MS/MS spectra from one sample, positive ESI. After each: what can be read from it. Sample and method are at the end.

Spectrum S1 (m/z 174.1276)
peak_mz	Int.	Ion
118.065	2.7	C8H8N+ (C4H8 lost)
132.081	11.1	C9H10N+ (C3H6 lost)
144.081	1.1	C10H10N+ (C2H6 lost)
145.088	2.0	C10H11N+•
146.096	0.7
158.096	1.1	C11H12N+ (CH4 lost)
159.104	3.0	C11H13N+•
174.128	100.0	C12H16N+ precursor
Result: [M+H]+ of 2,2,4-Trimethyl-1,2-dihydroquinoline (C12H15N); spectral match. CC1=CC(C)(C)Nc2ccccc21. Retention 14.3 min.

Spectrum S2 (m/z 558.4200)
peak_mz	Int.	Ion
57.033	10.1	C3H5O+
59.049	100.0	C3H7O+
88.110	2.8
97.064	2.9
99.080	7.8	C6H11O+
115.075	19.2	C6H11O2+
117.054	4.0	C5H9O3+
117.091	55.8	C6H13O2+
129.054	4.1	C6H9O3+
175.133	7.2	C9H19O3+
290.045	14.9
526.135	10.8
527.139	3.2
Result: [M+NH4]+ of C27H56O10: PPG (9), CC(O)COC(C)COC(C)COC(C)COC(C)COC(C)COC(C)COC(C)COC(C)CO. Likely class: Organooxygen compounds. Retention 14.5 min.
Candidates for C27H56O10 [M+NH4]+, with the chance of each: PPG (9), CC(O)COC(C)COC(C)COC(C)COC(C)COC(C)COC(C)COC(C)COC(C)CO: 0.95; none of these: 0.05

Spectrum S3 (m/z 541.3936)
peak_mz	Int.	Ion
57.033	6.3	C3H5O+
59.049	100.0	C3H7O+
60.052	3.0
80.051	2.3
85.064	3.1
91.955	2.5
99.080	8.8	C6H11O+
108.887	2.5
115.074	9.9	C6H11O2+
117.091	39.7	C6H13O2+
161.151	2.5
168.126	2.5
175.133	5.2	C9H19O3+
186.788	2.7
193.050	3.0
193.085	2.7
200.904	2.9
207.974	2.8
243.158	8.0
301.792	2.9
525.708	3.0
Result: [M+H]+ of PPG (9) (C27H56O10); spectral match. CC(O)COC(C)COC(C)COC(C)COC(C)COC(C)COC(C)COC(C)COC(C)CO. Retention 14.3 min.

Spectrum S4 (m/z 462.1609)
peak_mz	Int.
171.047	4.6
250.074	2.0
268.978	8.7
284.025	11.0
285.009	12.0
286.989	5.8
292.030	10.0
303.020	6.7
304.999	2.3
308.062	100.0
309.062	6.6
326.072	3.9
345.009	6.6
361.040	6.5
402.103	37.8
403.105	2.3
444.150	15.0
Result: No confident match or formula. Retention 14.6 min.

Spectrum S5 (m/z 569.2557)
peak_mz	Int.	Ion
56.940	0.7
170.117	0.7
223.093	0.8	C10H16NaO4+
316.167	4.4
317.172	2.0
346.178	1.1
351.141	2.1	C16H24NaO7+
369.151	12.3	C16H26NaO8+
370.157	2.4
396.264	0.8
423.197	7.2	C20H32NaO8+
424.199	1.2
441.208	8.4	C20H34NaO9+
442.210	1.1
452.294	1.1
470.301	2.4
471.305	1.7
569.255	100.0	C26H42NaO12+ precursor
Result: Likely formula C26H42O12 ([M+Na]+, ion C26H42NaO12+). Likely class: Carboxylic acids and derivatives. Retention 14.6 min.
Candidates for C26H42O12 [M+Na]+, with the chance of each: O=C(O)CCCCC(=O)OCCCCOC(=O)CCCCC(=O)OCCCCOC(=O)CCCCC(=O)O (in silico): 0.11; CCCCOC(=O)C(C)OC(=O)C(C)OC(=O)CCCCC(=O)OC(C)C(=O)OC(C)C(=O)OCCCC: 0.04; none of these: 0.85

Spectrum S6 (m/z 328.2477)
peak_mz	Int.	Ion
69.070	2.3
81.070	3.2
95.085	5.1
98.060	2.6
98.096	3.5
99.080	5.0
123.080	5.4	C8H11O+
135.117	5.2	C10H15+
140.107	36.3	C8H14NO+
141.091	6.3
141.110	2.6
158.118	100.0	C8H16NO2+
159.121	6.2
176.128	72.3	C8H18NO3+
177.132	4.8
310.238	9.5	C18H32NO3+ (H2O lost)
328.248	4.1	C18H34NO4+ precursor
Result: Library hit: CC(C)CC1NC(=O)CCCCCCCC(C)OC(=O)CC1O; C18H33NO4; [M+H]+. Retention 14.5 min.

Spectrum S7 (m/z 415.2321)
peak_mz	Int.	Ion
55.054	3.2
69.070	12.7	C5H9+
83.049	6.2	C5H7O+
101.059	33.3	C5H9O2+
111.044	32.4	C6H7O2+
129.054	100.0	C6H9O3+
133.101	2.4
147.065	72.5	C6H11O4+
151.112	2.5
179.107	5.3	C11H15O2+
183.101	13.2	C10H15O3+
197.117	4.8	C11H17O3+
201.112	33.6	C10H17O4+
215.127	10.9	C11H19O4+
269.174	2.0
415.228	3.1	C21H35O8+ precursor
Result: Ion formula C21H35O8+; adduct and structure open. Retention 14.5 min.

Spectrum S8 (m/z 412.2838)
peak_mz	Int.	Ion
76.039	23.2	C2H6NO2+
142.097	16.0
158.081	40.5	C7H12NO3+
159.117	15.9	C12H15+
189.127	75.7	C13H17O+
199.148	22.7	C15H19+
205.122	51.7	C13H17O2+
207.138	32.8	C13H19O2+
209.132	22.4	C16H17+
211.148	13.6	C16H19+
213.163	29.9	C16H21+
217.133	11.3
225.163	14.5	C17H21+
227.143	21.6	C16H19O+
227.179	24.0	C17H23+
241.195	20.8	C18H25+
253.089	18.1
295.242	22.1	C22H31+
319.242	54.9	C24H31+ (C2H7NO3 lost)
337.252	100.0	C24H33O+ (C2H5NO2 lost)
338.256	21.6
412.284	48.1	C26H38NO3+ precursor
Result: Likely formula C26H41NO5 ([M+H-2H2O]+, ion C26H38NO3+). Retention 14.6 min.

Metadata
Source given for the study: environmental samples
Mass spectrometer: Q Exactive
Preparation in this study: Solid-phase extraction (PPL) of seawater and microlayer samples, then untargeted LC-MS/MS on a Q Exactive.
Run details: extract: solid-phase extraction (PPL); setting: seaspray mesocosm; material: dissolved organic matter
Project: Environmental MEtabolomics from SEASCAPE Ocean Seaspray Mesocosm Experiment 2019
